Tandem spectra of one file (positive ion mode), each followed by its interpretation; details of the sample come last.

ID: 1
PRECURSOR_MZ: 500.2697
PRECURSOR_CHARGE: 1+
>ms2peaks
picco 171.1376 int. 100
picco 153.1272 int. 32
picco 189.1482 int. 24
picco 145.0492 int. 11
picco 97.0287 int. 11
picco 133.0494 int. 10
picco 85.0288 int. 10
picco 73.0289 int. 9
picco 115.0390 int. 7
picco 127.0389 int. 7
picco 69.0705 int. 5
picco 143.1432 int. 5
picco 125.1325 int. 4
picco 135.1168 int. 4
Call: Likely formula C21H38O12 ([M+NH4]+, ion C21H42NO12+). (p = 0.99). tR 272 s.
Annotated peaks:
  189.1482 C10H21O3+
  171.1376 C10H19O2+
  153.1272 C10H17O+
  145.0492 C6H9O4+
  143.1432 C9H19O+
  133.0494 C5H9O4+
  127.0389 C6H7O3+
  125.1325 C9H17+
  115.0390 C5H7O3+
  97.0287 C5H5O2+
  85.0288 C4H5O2+
  73.0289 C3H5O2+
  69.0705 C5H9+

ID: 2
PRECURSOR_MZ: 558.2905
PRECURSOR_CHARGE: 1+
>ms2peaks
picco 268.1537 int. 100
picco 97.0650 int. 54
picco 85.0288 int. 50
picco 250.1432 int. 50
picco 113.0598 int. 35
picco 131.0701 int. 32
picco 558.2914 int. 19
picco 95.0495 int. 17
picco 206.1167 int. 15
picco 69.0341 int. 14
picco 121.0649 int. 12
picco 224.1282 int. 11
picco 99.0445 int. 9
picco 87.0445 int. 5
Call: Ion formula C27H44NO11+; adduct and structure open. (p = 0.98). tR 224 s.
Annotated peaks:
  558.2914 precursor
  268.1537 C14H22NO4+
  250.1432 C14H20NO3+
  224.1282 C12H18NO3+
  206.1167 C12H16NO2+
  131.0701 C6H11O3+
  121.0649 C8H9O+
  113.0598 C6H9O2+
  99.0445 C5H7O2+
  97.0650 C6H9O+
  95.0495 C6H7O+
  87.0445 C4H7O2+
  85.0288 C4H5O2+
  69.0341 C4H5O+

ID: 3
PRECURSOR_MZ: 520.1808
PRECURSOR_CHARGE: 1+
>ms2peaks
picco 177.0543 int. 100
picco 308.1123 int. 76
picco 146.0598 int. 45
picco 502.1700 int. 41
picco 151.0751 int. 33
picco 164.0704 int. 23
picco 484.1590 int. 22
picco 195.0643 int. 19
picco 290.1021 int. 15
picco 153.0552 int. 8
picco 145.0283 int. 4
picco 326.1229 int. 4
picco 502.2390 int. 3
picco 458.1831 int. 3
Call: Ion formula C25H30NO11+; adduct and structure open. (p = 0.99). tR 277 s.
Annotated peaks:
  502.1700 C25H28NO10+ (H2O lost)
  484.1590 C25H26NO9+ (2 H2O lost)
  308.1123 C15H18NO6+
  290.1021 C15H16NO5+
  177.0543 C10H9O3+
  164.0704 C9H10NO2+
  153.0552 C8H9O3+
  151.0751 C9H11O2+
  146.0598 C9H8NO+
  145.0283 C9H5O2+

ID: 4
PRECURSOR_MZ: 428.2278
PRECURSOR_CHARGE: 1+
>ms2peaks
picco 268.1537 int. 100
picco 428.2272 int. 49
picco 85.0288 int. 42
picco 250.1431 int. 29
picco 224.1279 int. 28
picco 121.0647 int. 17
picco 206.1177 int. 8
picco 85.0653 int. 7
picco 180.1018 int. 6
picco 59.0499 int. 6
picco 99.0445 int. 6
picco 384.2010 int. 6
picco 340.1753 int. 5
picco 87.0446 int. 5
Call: Best ion formula, uncertain: C21H34NO8+. (p = 0.78). tR 165 s.
Annotated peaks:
  428.2272 precursor
  384.2010 C19H30NO7+ (C2H4O lost)
  340.1753 C17H26NO6+ (C4H8O2 lost)
  268.1537 C14H22NO4+
  250.1431 C14H20NO3+
  224.1279 C12H18NO3+
  206.1177 C12H16NO2+
  180.1018 C10H14NO2+
  121.0647 C8H9O+
  99.0445 C5H7O2+
  87.0446 C4H7O2+
  85.0653 C5H9O+
  85.0288 C4H5O2+
  59.0499 C3H7O+

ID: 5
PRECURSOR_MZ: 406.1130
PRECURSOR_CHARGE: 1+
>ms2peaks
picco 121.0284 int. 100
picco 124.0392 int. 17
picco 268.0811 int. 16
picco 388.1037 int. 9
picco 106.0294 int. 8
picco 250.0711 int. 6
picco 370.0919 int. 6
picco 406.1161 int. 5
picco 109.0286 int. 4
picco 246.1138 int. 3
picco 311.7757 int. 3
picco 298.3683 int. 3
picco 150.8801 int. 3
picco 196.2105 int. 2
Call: Ion formula C19H20NO9+; adduct and structure open. (p = 0.99). tR 241 s.
Annotated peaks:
  406.1161 precursor
  388.1037 C19H18NO8+ (H2O lost)
  370.0919 C19H16NO7+ (2 H2O lost)
  268.0811 C12H14NO6+
  250.0711 C12H12NO5+
  124.0392 C6H6NO2+
  121.0284 C7H5O2+
  109.0286 C6H5O2+
  106.0294 C6H4NO+

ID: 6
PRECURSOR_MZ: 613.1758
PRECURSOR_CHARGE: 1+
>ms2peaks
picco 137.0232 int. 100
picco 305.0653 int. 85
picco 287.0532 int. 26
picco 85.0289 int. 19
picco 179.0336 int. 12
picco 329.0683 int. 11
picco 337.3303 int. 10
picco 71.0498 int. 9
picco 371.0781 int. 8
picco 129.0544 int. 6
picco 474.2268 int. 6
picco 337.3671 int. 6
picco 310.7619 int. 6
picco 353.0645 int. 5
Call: Likely formula C27H32O16 ([M+H]+, ion C27H33O16+). (p = 0.96). tR 219 s.
Annotated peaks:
  371.0781 C19H15O8+
  305.0653 C15H13O7+
  179.0336 C9H7O4+
  137.0232 C7H5O3+
  129.0544 C6H9O3+
  85.0289 C4H5O2+
  71.0498 C4H7O+
Chance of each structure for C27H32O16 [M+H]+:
  CC1OC(OCC2OC(OC3=C(c4ccc(O)c(O)c4)Oc4cc(O)cc(O)c4C3O)C(O)C(O)C2O)C(O)C(O)C1O, p=6%
  CC1OC(OCC2OC(OC3=Cc4c(O)cc(O)cc4OC3c3cc(O)c(O)c(O)c3)C(O)C(O)C2O)C(O)C(O)C1O, p=4%
  not listed, p=90%

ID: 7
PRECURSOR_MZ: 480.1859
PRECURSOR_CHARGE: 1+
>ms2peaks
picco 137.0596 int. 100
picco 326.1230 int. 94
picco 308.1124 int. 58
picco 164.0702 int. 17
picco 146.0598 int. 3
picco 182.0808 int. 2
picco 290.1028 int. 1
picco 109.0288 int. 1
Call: Ion formula C23H30NO10+; adduct and structure open. (p = 0.97). tR 253 s.
Annotated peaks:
  326.1230 C15H20NO7+
  308.1124 C15H18NO6+
  164.0702 C9H10NO2+
  137.0596 C8H9O2+

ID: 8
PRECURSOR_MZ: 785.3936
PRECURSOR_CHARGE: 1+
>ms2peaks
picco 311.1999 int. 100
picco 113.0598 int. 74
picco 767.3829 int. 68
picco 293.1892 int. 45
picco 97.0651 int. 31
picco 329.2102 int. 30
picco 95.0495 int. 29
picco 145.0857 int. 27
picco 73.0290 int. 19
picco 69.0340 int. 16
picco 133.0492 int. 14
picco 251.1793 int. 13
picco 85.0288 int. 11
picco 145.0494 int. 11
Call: Likely formula C39H60O16 ([M+H]+, ion C39H61O16+). Class: Steroids and steroid derivatives. (p = 0.97). tR 262 s.
Annotated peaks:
  767.3829 C39H59O15+ (H2O lost)
  329.2102 C21H29O3+
  311.1999 C21H27O2+
  293.1892 C21H25O+
  251.1793 C19H23+
  145.0857 C7H13O3+
  145.0494 C6H9O4+
  133.0492 C5H9O4+
  113.0598 C6H9O2+
  97.0651 C6H9O+
  95.0495 C6H7O+
  85.0288 C4H5O2+
  73.0290 C3H5O2+
  69.0340 C4H5O+

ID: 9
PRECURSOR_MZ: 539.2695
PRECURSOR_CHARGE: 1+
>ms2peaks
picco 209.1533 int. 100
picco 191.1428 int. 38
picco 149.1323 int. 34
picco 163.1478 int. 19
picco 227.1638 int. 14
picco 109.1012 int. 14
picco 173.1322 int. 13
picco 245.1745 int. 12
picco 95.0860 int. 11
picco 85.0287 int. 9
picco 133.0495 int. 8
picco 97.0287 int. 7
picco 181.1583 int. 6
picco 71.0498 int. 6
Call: Ion formula C24H43O13+; adduct and structure open. (p = 0.99). tR 275 s.
Annotated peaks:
  245.1745 C13H25O4+
  227.1638 C13H23O3+
  209.1533 C13H21O2+
  191.1428 C13H19O+
  181.1583 C12H21O+
  173.1322 C13H17+
  163.1478 C12H19+
  149.1323 C11H17+
  133.0495 C5H9O4+
  109.1012 C8H13+
  97.0287 C5H5O2+
  95.0860 C7H11+
  85.0287 C4H5O2+
  71.0498 C4H7O+

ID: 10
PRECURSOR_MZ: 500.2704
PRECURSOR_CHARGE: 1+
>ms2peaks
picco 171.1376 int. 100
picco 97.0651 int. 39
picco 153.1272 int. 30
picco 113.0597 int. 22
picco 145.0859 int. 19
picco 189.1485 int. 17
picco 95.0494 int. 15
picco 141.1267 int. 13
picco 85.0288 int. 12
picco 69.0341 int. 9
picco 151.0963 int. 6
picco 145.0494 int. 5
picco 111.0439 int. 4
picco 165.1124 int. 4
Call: Likely formula C21H38O12 ([M+NH4]+, ion C21H42NO12+). (p = 0.99). tR 217 s.
Annotated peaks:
  189.1485 C10H21O3+
  171.1376 C10H19O2+
  153.1272 C10H17O+
  151.0963 C6H15O4+
  145.0859 C7H13O3+
  145.0494 C6H9O4+
  141.1267 C9H17O+
  113.0597 C6H9O2+
  111.0439 C6H7O2+
  97.0651 C6H9O+
  95.0494 C6H7O+
  85.0288 C4H5O2+
  69.0341 C4H5O+

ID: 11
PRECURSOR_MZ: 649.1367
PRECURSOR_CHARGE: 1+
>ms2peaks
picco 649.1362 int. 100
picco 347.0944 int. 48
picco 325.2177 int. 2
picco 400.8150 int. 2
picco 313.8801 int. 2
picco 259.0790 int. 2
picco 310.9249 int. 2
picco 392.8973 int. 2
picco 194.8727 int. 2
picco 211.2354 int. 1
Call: Ion formula C27H30NaO17+; adduct and structure open. Class: Flavonoids. (p = 0.94). tR 247 s.
Annotated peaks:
  649.1362 precursor
  347.0944 C12H20NaO10+
Chance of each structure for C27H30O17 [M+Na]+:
  Hypoletin 8-gentiobioside, O=c1cc(-c2ccc(O)c(O)c2)oc2c(OC3OC(COC4OC(CO)C(O)C(O)C4O)C(O)C(O)C3O)c(O)cc(O)c12, p=8%
  O=c1cc(-c2ccc(O)c(O)c2)oc2cc(OC3OC(COC4OC(CO)C(O)C(O)C4O)C(O)C(O)C3O)c(O)c(O)c12, p=4%
  O=c1cc(-c2cc(O)c(O)c(OC3OC(COC4OC(CO)C(O)C(O)C4O)C(O)C(O)C3O)c2)oc2cc(O)cc(O)c12, p=4%
  not listed, p=84%

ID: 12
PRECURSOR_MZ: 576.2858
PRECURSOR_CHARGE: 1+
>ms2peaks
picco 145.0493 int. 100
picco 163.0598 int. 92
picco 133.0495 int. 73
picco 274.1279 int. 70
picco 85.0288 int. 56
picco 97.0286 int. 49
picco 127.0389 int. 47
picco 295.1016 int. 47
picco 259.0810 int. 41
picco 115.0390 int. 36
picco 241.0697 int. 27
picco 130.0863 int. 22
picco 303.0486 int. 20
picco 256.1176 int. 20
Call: Ion formula C23H46NO15+; adduct and structure open. (p = 0.99). tR 249 s.
Annotated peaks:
  295.1016 C11H19O9+
  274.1279 C12H20NO6+
  259.0810 C11H15O7+
  256.1176 C12H18NO5+
  241.0697 C11H13O6+
  163.0598 C6H11O5+
  145.0493 C6H9O4+
  133.0495 C5H9O4+
  127.0389 C6H7O3+
  115.0390 C5H7O3+
  97.0286 C5H5O2+
  85.0288 C4H5O2+

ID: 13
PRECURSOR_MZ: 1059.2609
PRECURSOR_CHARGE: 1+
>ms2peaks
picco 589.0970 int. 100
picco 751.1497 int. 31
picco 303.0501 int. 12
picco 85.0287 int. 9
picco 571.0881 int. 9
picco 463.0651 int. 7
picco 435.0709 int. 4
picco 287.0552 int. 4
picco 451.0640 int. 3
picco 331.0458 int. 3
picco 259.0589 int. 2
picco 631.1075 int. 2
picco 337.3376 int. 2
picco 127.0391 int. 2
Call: No confident match or formula. tR 253 s.

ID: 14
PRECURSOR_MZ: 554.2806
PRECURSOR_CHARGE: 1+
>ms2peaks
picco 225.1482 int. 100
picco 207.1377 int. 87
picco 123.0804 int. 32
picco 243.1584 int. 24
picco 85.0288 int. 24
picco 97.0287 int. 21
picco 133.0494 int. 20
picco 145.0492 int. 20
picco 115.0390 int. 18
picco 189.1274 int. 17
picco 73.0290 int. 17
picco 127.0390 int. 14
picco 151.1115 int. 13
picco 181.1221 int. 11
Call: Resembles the [M+NH4]+ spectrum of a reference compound (CC(C=CC1(O)C(C)CC(=O)CC1(C)C)OC1OC(COC2OCC(O)C(O)C2O)C(O)C(O)C1O, m/z 538.2858); the precursor differs by +O. (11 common, 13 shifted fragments) Formula C24H40O13, [M+NH4]+. The scaffold is a hypothesis. tR 279 s.
Annotated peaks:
  225.1482 C13H21O3+
  207.1377 C13H19O2+
  189.1274 C13H17O+
  151.1115 C10H15O+
  133.0494 C5H9O4+
  123.0804 C8H11O+
  115.0390 C5H7O3+
  97.0287 C5H5O2+
  85.0288 C4H5O2+
  73.0290 C3H5O2+

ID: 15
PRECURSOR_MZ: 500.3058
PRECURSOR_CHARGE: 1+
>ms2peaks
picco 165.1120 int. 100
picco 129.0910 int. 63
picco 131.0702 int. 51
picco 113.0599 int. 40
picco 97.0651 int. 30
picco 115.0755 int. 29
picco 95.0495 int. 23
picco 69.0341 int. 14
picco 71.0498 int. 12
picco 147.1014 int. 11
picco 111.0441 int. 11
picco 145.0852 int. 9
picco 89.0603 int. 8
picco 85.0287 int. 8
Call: Likely formula C22H42O11 ([M+NH4]+, ion C22H46NO11+). (p = 0.99). tR 206 s.
Annotated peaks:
  165.1120 C7H17O4+
  147.1014 C7H15O3+
  145.0852 C7H13O3+
  131.0702 C6H11O3+
  129.0910 C7H13O2+
  115.0755 C6H11O2+
  113.0599 C6H9O2+
  111.0441 C6H7O2+
  97.0651 C6H9O+
  95.0495 C6H7O+
  89.0603 C4H9O2+
  85.0287 C4H5O2+
  71.0498 C4H7O+
  69.0341 C4H5O+

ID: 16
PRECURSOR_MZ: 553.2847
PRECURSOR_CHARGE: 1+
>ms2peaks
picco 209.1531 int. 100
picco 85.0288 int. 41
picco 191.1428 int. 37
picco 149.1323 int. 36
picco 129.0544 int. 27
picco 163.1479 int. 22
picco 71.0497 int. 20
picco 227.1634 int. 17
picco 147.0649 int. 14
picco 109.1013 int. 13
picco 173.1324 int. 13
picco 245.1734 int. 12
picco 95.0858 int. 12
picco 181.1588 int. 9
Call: Likely formula C25H44O13 ([M+H]+, ion C25H45O13+). (p = 0.92). tR 277 s.
Annotated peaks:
  227.1634 C13H23O3+
  209.1531 C13H21O2+
  191.1428 C13H19O+
  181.1588 C12H21O+
  173.1324 C13H17+
  163.1479 C12H19+
  149.1323 C11H17+
  147.0649 C6H11O4+
  129.0544 C6H9O3+
  109.1013 C8H13+
  95.0858 C7H11+
  85.0288 C4H5O2+
  71.0497 C4H7O+

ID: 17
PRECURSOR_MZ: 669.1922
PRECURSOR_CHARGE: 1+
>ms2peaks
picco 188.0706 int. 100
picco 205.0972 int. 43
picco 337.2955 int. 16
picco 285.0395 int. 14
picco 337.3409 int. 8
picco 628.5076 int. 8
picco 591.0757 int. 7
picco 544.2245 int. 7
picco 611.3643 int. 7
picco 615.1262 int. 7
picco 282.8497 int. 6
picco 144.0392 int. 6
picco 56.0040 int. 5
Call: No confident match or formula. tR 201 s.

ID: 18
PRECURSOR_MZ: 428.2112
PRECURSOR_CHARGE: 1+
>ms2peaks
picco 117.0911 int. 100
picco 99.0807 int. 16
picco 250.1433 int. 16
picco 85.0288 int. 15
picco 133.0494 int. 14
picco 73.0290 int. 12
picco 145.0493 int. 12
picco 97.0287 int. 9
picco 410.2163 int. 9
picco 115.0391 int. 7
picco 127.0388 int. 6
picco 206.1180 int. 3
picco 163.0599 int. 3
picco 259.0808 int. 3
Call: Likely formula C17H30O11 ([M+NH4]+, ion C17H34NO11+). (p = 0.97). tR 195 s.
Annotated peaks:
  250.1433 C14H20NO3+
  145.0493 C6H9O4+
  133.0494 C5H9O4+
  127.0388 C6H7O3+
  117.0911 C6H13O2+
  115.0391 C5H7O3+
  99.0807 C6H11O+
  97.0287 C5H5O2+
  85.0288 C4H5O2+
  73.0290 C3H5O2+

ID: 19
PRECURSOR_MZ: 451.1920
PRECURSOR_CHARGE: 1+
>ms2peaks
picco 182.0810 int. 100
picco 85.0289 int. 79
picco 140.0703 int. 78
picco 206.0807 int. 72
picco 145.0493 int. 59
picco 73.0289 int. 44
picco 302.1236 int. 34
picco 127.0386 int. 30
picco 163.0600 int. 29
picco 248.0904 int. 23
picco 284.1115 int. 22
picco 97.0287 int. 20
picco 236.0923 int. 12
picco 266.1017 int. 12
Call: Likely formula C18H27NO11 ([M+NH4]+, ion C18H31N2O11+). (p = 0.96). tR 211 s.
Annotated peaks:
  302.1236 C13H20NO7+
  236.0923 C12H14NO4+
  206.0807 C11H12NO3+
  182.0810 C9H12NO3+
  163.0600 C6H11O5+
  145.0493 C6H9O4+
  140.0703 C7H10NO2+
  127.0386 C6H7O3+
  97.0287 C5H5O2+
  85.0289 C4H5O2+
  73.0289 C3H5O2+

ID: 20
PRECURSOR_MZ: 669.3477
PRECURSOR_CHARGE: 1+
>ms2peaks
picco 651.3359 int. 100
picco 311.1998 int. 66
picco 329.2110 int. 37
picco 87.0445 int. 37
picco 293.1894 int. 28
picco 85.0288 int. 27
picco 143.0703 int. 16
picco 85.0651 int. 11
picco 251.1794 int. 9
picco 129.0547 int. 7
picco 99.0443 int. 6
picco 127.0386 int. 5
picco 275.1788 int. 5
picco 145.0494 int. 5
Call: Likely formula C34H52O13 ([M+H]+, ion C34H53O13+). Class: Steroids and steroid derivatives. (p = 0.91). tR 270 s.
Annotated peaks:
  651.3359 C34H51O12+ (H2O lost)
  329.2110 C21H29O3+
  311.1998 C21H27O2+
  293.1894 C21H25O+
  275.1788 C21H23+
  251.1794 C19H23+
  145.0494 C6H9O4+
  143.0703 C7H11O3+
  129.0547 C6H9O3+
  127.0386 C6H7O3+
  99.0443 C5H7O2+
  87.0445 C4H7O2+
  85.0651 C5H9O+
  85.0288 C4H5O2+

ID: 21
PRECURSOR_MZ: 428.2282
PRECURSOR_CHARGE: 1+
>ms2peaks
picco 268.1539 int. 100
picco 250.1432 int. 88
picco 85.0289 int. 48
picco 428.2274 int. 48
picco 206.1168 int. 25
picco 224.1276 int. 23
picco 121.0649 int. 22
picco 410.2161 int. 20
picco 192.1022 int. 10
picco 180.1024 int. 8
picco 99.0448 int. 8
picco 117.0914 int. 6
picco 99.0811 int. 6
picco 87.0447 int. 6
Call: Best ion formula, uncertain: C21H34NO8+. (p = 0.78). tR 117 s.
Annotated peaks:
  428.2274 precursor
  410.2161 C21H32NO7+ (H2O lost)
  268.1539 C14H22NO4+
  250.1432 C14H20NO3+
  224.1276 C12H18NO3+
  206.1168 C12H16NO2+
  192.1022 C11H14NO2+
  180.1024 C10H14NO2+
  121.0649 C8H9O+
  117.0914 C6H13O2+
  99.0811 C6H11O+
  99.0448 C5H7O2+
  87.0447 C4H7O2+
  85.0289 C4H5O2+

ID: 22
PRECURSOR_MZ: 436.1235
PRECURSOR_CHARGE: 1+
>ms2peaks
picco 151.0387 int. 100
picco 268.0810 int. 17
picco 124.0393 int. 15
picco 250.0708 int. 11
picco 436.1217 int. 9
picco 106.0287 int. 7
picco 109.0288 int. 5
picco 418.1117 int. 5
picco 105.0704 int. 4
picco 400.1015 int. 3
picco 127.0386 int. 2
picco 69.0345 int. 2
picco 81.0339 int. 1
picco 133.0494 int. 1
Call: Ion formula C20H22NO10+; adduct and structure open. (p = 0.99). tR 244 s.
Annotated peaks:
  436.1217 precursor
  418.1117 C20H20NO9+ (H2O lost)
  268.0810 C12H14NO6+
  250.0708 C12H12NO5+
  151.0387 C8H7O3+
  124.0393 C6H6NO2+
  109.0288 C6H5O2+
  106.0287 C6H4NO+
  105.0704 C8H9+

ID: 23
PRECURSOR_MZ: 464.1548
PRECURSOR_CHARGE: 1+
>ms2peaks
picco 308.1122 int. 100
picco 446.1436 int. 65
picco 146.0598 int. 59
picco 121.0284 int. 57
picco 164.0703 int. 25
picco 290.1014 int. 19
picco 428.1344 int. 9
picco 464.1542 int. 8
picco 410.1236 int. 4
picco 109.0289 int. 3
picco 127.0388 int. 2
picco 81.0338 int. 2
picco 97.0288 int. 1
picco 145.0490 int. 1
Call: Best ion formula, uncertain: C22H26NO10+. (p = 0.78). tR 257 s.
Annotated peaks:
  464.1542 precursor
  446.1436 C22H24NO9+ (H2O lost)
  428.1344 C22H22NO8+ (2 H2O lost)
  308.1122 C15H18NO6+
  290.1014 C15H16NO5+
  164.0703 C9H10NO2+
  146.0598 C9H8NO+
  121.0284 C7H5O2+

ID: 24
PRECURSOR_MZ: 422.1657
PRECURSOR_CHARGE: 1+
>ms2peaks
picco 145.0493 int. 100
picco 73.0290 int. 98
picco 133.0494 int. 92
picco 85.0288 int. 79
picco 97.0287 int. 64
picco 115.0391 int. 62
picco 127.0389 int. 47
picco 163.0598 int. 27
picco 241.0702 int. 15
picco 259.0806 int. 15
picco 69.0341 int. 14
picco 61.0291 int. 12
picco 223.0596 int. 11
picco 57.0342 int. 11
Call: Likely formula C17H24O11 ([M+NH4]+, ion C17H28NO11+). Class: Organooxygen compounds. (p = 1.00). tR 206 s.
Annotated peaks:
  259.0806 C11H15O7+
  241.0702 C11H13O6+
  223.0596 C11H11O5+
  163.0598 C6H11O5+
  145.0493 C6H9O4+
  133.0494 C5H9O4+
  127.0389 C6H7O3+
  115.0391 C5H7O3+
  97.0287 C5H5O2+
  85.0288 C4H5O2+
  73.0290 C3H5O2+
  69.0341 C4H5O+
  61.0291 C2H5O2+
  57.0342 C3H5O+
Chance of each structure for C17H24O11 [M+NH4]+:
  Oc1ccc(OC2OC(COC3OCC(O)C(O)C3O)C(O)C(O)C2O)cc1 (in silico), p=8%
  Oc1ccccc1OC1OC(COC2OCC(O)C(O)C2O)C(O)C(O)C1O, p=5%
  not listed, p=87%

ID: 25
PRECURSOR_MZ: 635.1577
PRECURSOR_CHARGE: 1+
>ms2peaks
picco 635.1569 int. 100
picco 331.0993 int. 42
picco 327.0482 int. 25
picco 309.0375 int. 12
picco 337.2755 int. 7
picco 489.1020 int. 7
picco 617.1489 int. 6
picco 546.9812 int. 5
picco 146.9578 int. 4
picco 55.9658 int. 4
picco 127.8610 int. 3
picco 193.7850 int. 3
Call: Likely formula C27H32O16 ([M+Na]+, ion C27H32NaO16+). (p = 0.96). tR 218 s.
Annotated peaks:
  635.1569 precursor
  617.1489 C27H30NaO15+ (H2O lost)
  489.1020 C21H22NaO12+
  331.0993 C12H20NaO9+
  327.0482 C15H12NaO7+
  309.0375 C15H10NaO6+

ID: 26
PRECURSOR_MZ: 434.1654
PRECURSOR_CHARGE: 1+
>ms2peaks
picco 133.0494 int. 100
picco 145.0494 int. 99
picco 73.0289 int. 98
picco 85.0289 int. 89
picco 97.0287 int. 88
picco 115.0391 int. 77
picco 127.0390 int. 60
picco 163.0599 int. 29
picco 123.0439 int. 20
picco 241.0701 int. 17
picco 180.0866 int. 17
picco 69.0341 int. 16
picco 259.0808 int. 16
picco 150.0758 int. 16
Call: Likely formula C18H24O11 ([M+NH4]+, ion C18H28NO11+). Class: Organooxygen compounds. (p = 0.99). tR 226 s.
Annotated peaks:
  259.0808 C11H15O7+
  241.0701 C11H13O6+
  180.0866 C6H14NO5+
  163.0599 C6H11O5+
  150.0758 C5H12NO4+
  145.0494 C6H9O4+
  133.0494 C5H9O4+
  127.0390 C6H7O3+
  123.0439 C7H7O2+
  115.0391 C5H7O3+
  97.0287 C5H5O2+
  85.0289 C4H5O2+
  73.0289 C3H5O2+
  69.0341 C4H5O+
Chance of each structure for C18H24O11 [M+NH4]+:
  O=C(OC1OC(COC2OCC(O)C(O)C2O)C(O)C(O)C1O)c1ccccc1, p=49%
  Paeonicluside, O=Cc1ccccc1OC1OC(COC2OCC(O)C(O)C2O)C(O)C(O)C1O, p=7%
  not listed, p=44%

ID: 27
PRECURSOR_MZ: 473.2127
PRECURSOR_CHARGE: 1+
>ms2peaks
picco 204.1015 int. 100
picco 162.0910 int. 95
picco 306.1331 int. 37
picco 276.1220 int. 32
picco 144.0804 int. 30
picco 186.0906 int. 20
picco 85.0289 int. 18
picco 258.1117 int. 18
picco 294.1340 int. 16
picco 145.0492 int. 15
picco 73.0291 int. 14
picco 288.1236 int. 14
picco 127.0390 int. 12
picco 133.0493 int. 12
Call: Likely formula C21H29NO10 ([M+NH4]+, ion C21H33N2O10+). (p = 0.96). tR 258 s.
Annotated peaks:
  306.1331 C16H20NO5+
  294.1340 C15H20NO5+
  276.1220 C15H18NO4+
  258.1117 C15H16NO3+
  204.1015 C12H14NO2+
  186.0906 C12H12NO+
  162.0910 C10H12NO+
  145.0492 C6H9O4+
  144.0804 C10H10N+
  133.0493 C5H9O4+
  127.0390 C6H7O3+
  85.0289 C4H5O2+
  73.0291 C3H5O2+

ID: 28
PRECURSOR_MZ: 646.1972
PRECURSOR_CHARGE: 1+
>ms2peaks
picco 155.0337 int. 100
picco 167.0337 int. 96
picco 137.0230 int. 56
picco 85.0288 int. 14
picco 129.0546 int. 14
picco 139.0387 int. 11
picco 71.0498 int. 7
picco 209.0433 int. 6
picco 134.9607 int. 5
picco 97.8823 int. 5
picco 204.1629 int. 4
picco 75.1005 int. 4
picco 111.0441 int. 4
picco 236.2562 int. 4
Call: Likely formula C27H32O17 ([M+NH4]+, ion C27H36NO17+). (p = 0.97). tR 235 s.
Annotated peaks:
  167.0337 C8H7O4+
  155.0337 C7H7O4+
  139.0387 C7H7O3+
  137.0230 C7H5O3+
  129.0546 C6H9O3+
  111.0441 C6H7O2+
  85.0288 C4H5O2+
  71.0498 C4H7O+

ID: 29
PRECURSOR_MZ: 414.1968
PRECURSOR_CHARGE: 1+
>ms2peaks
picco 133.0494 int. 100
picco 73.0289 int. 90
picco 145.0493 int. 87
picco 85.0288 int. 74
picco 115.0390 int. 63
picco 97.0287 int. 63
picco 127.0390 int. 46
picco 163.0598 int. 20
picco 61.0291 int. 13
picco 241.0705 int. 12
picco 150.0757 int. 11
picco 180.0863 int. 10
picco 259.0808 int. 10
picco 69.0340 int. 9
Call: Likely formula C16H28O11 ([M+NH4]+, ion C16H32NO11+). Class: Fatty Acyls. (p = 1.00). tR 218 s.
Annotated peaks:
  180.0863 C6H14NO5+
  163.0598 C6H11O5+
  150.0757 C5H12NO4+
  145.0493 C6H9O4+
  133.0494 C5H9O4+
  127.0390 C6H7O3+
  115.0390 C5H7O3+
  97.0287 C5H5O2+
  85.0288 C4H5O2+
  73.0289 C3H5O2+
  69.0340 C4H5O+
  61.0291 C2H5O2+
Chance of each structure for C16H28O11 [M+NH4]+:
  CC(C)CC(=O)OC1OC(COC2OCC(O)C(O)C2O)C(O)C(O)C1O (in silico), p=13%
  CCC(C)C(=O)OC1OC(COC2OCC(O)C(O)C2O)C(O)C(O)C1O, p=6%
  not listed, p=81%

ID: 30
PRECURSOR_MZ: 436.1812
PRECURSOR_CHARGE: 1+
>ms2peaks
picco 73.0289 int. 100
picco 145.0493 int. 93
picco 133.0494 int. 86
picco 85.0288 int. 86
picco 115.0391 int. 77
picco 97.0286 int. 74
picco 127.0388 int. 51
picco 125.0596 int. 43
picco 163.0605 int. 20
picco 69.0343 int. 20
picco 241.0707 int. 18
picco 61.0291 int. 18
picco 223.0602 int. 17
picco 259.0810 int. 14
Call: Likely formula C18H26O11 ([M+NH4]+, ion C18H30NO11+). (p = 0.96). tR 219 s.
Annotated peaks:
  259.0810 C11H15O7+
  241.0707 C11H13O6+
  223.0602 C11H11O5+
  163.0605 C6H11O5+
  145.0493 C6H9O4+
  133.0494 C5H9O4+
  127.0388 C6H7O3+
  125.0596 C7H9O2+
  115.0391 C5H7O3+
  97.0286 C5H5O2+
  85.0288 C4H5O2+
  73.0289 C3H5O2+
  69.0343 C4H5O+
  61.0291 C2H5O2+

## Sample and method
Species: Stapelia
Mass spectrometer: Orbitrap Fusion
Study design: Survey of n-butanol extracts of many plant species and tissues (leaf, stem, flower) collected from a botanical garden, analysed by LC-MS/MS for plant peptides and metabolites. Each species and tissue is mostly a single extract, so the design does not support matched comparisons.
Setting: botanical garden, adult live plants
Material: flower
Data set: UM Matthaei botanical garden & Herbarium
